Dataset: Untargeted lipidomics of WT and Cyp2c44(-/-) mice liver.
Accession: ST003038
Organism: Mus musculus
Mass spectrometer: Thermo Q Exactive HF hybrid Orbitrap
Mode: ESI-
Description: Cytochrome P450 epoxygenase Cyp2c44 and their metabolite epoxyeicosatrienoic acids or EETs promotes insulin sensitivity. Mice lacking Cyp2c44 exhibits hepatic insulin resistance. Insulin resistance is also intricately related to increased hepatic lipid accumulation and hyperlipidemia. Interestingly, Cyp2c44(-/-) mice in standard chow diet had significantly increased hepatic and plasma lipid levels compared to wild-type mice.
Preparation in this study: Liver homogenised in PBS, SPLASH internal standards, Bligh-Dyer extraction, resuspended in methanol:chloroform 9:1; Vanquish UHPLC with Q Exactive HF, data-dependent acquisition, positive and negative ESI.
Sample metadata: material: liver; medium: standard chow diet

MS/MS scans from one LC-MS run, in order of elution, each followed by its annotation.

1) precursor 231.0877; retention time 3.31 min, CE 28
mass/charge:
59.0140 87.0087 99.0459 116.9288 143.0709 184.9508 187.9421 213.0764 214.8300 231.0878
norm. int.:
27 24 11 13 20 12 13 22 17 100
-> Composition C10H15O6-; not identified further. (p = 1.00).
Assigned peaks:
- m/z 231.0878 C10H15O6- (precursor)
- m/z 213.0764 C10H13O5- loss of H2O
- m/z 143.0709 C7H11O3- loss of C3H4O3
- m/z 99.0459 C5H7O2-
- m/z 87.0087 C3H3O3-
- m/z 59.0140 C2H3O2-

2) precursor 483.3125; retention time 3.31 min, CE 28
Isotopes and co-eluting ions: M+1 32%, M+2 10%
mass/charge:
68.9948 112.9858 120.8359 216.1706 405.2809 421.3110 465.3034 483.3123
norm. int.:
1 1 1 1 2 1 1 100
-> C30H43O5-; most likely C30H44O5 as [M-H]-. No structure assigned. (p = 0.95).
Assigned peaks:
- m/z 483.3123 C30H43O5- (precursor)
- m/z 465.3034 C30H41O4- loss of H2O
- m/z 421.3110 C29H41O2- loss of CH2O3
- m/z 405.2809 C28H37O2- loss of C2H6O3

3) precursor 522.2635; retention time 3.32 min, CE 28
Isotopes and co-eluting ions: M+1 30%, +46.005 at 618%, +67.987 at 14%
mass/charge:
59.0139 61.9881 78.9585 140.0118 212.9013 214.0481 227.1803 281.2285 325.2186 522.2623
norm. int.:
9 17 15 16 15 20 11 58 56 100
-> Composition C27H41NO7P-; not identified further. (p = 0.97).
Assigned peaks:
- m/z 522.2623 C27H41NO7P- (precursor)
- m/z 325.2186 C22H29O2-
- m/z 281.2285 C21H29-
- m/z 227.1803 C17H23-
- m/z 214.0481 C5H13NO6P-
- m/z 140.0118 C2H7NO4P-
- m/z 78.9585 O3P-
- m/z 59.0139 C2H3O2-
